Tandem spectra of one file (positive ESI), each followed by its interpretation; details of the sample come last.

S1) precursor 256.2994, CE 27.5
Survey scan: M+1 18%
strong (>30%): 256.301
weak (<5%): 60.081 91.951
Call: Trimethyltetradecylammonium, CCCCCCCCCCCCCC[N+](C)(C)C or a close isomer (C17H38N, [M]+). Estimated probability 0.92. Observed at 33.2 min.
Fragment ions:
60.081: C3H10N+ loss of C14H28
256.301: C17H38N+ precursor
Possible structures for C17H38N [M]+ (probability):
Trimethyltetradecylammonium, CCCCCCCCCCCCCC[N+](C)(C)C (0.92)
none of these (0.08)

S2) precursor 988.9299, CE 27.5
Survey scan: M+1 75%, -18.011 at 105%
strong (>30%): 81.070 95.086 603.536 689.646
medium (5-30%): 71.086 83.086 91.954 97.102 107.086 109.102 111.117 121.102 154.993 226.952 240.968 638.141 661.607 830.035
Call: Level 3: TG 60:2 | C63H118O6 | [M+NH4]+. Observed at 22.2 min.
Fragment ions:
71.086: C5H11+
81.070: C6H9+
83.086: C6H11+
95.086: C7H11+
97.102: C7H13+
107.086: C8H11+
109.102: C8H13+
111.117: C8H15+
121.102: C9H13+
603.536: C39H71O4+
689.646: C45H85O4+

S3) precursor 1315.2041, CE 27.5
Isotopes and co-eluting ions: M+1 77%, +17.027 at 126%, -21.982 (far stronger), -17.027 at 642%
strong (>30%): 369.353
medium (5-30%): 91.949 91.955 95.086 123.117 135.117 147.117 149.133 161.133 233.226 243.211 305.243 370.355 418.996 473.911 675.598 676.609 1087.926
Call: Lipid CE 18:2 (C45H76O2, [2M+NH4]+); chains and positions are not fixed. This ion alone may not settle the call. Estimated probability 0.91. Observed at 22.1 min.
Fragment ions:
95.086: C7H11+
123.117: C9H15+
135.117: C10H15+
147.117: C11H15+
149.133: C11H17+
161.133: C12H17+
233.226: C17H29+
243.211: C18H27+
369.353: C27H45+

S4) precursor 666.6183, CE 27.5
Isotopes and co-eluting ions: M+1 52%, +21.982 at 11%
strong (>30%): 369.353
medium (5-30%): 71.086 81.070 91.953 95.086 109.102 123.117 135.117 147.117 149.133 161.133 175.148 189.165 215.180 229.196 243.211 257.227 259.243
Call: Fragments are those of a cholesteryl ester. Mass fits CE 18:2, C45H76O2, as [M+NH4]+. Observed at 22.1 min.
Fragment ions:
71.086: C5H11+
81.070: C6H9+
95.086: C7H11+
109.102: C8H13+
123.117: C9H15+
135.117: C10H15+
147.117: C11H15+
149.133: C11H17+
161.133: C12H17+
175.148: C13H19+
189.165: C14H21+
215.180: C16H23+
229.196: C17H25+
243.211: C18H27+
257.227: C19H29+
259.243: C19H31+
369.353: C27H45+

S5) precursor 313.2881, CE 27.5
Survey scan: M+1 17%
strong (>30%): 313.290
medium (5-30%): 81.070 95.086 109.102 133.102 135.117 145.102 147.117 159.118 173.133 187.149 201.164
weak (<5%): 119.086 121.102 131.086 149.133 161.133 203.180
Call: The ion is C23H37+. Estimated probability 0.90. Observed at 21.9 min.
Fragment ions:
81.070: C6H9+
95.086: C7H11+
109.102: C8H13+
119.086: C9H11+ loss of C14H26
121.102: C9H13+ loss of C14H24
131.086: C10H11+ loss of C13H26
133.102: C10H13+ loss of C13H24
135.117: C10H15+ loss of C13H22
145.102: C11H13+ loss of C12H24
147.117: C11H15+ loss of C12H22
149.133: C11H17+ loss of C12H20
159.118: C12H15+ loss of C11H22
161.133: C12H17+ loss of C11H20
173.133: C13H17+ loss of C10H20
187.149: C14H19+ loss of C9H18
201.164: C15H21+ loss of C8H16
203.180: C15H23+ loss of C8H14
313.290: C23H37+ precursor

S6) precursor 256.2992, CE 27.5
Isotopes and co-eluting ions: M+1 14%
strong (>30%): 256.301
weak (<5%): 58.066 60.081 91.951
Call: Trimethyltetradecylammonium, CCCCCCCCCCCCCC[N+](C)(C)C or a close isomer (C17H38N, [M]+). Class: Organonitrogen compounds. Estimated probability 0.93. Observed at 35.7 min.
Fragment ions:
58.066: C3H8N+ loss of C14H30
60.081: C3H10N+ loss of C14H28
256.301: C17H38N+ precursor
Possible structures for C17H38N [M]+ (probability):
Trimethyltetradecylammonium, CCCCCCCCCCCCCC[N+](C)(C)C (0.93)
none of these (0.07)

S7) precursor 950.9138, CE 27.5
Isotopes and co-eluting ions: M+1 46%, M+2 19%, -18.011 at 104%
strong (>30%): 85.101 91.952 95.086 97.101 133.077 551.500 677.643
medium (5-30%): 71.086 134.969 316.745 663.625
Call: Lipid: TG 57:0 (C60H116O6, [M+NH4]+). Observed at 22.4 min.
Fragment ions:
71.086: C5H11+
85.101: C6H13+
95.086: C7H11+
97.101: C7H13+
551.500: C35H67O4+
663.625: C43H83O4+
677.643: C44H85O4+

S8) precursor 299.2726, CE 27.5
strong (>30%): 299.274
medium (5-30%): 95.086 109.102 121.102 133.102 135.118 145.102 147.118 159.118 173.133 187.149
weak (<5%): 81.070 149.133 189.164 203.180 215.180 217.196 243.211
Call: The ion is C22H35+. Estimated probability 0.98. Observed at 21.9 min.
Fragment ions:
81.070: C6H9+
95.086: C7H11+
109.102: C8H13+ loss of C14H22
121.102: C9H13+ loss of C13H22
133.102: C10H13+ loss of C12H22
135.118: C10H15+ loss of C12H20
145.102: C11H13+ loss of C11H22
147.118: C11H15+ loss of C11H20
149.133: C11H17+ loss of C11H18
159.118: C12H15+ loss of C10H20
173.133: C13H17+ loss of C9H18
187.149: C14H19+ loss of C8H16
189.164: C14H21+ loss of C8H14
203.180: C15H23+ loss of C7H12
215.180: C16H23+ loss of C6H12
217.196: C16H25+ loss of C6H10
243.211: C18H27+ loss of C4H8
299.274: C22H35+ precursor

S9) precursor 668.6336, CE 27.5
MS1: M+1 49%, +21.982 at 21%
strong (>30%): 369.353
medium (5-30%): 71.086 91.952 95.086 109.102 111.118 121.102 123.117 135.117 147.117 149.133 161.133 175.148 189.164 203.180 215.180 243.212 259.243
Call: Level 3: CE 18:1 | C45H78O2 | [M+NH4]+. Observed at 22.0 min.
Fragment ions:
71.086: C5H11+
95.086: C7H11+
109.102: C8H13+
111.118: C8H15+
121.102: C9H13+
123.117: C9H15+
135.117: C10H15+
147.117: C11H15+
149.133: C11H17+
161.133: C12H17+
175.148: C13H19+
189.164: C14H21+
203.180: C15H23+
215.180: C16H23+
243.212: C18H27+
259.243: C19H31+
369.353: C27H45+

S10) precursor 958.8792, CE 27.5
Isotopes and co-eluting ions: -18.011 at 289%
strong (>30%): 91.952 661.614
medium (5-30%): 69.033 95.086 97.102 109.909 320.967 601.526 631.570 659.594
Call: triacylglycerol; TG 58:3; C61H112O6; [M+NH4]+. Observed at 21.9 min.
Fragment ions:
69.033: C4H5O+
95.086: C7H11+
97.102: C7H13+
601.526: C39H69O4+
631.570: C41H75O4+
659.594: C43H79O4+
661.614: C43H81O4+

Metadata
Species: Mus musculus
Instrument: Thermo Q Exactive Orbitrap
Material: blood plasma
Treatment: vehicle
Medium: high-fat diet
Sample: chromatography: Reversed phase; Thermo Acclaim C30 (150 x 2.1mm,3um); sample source: Plasma; diet: HFD
Project: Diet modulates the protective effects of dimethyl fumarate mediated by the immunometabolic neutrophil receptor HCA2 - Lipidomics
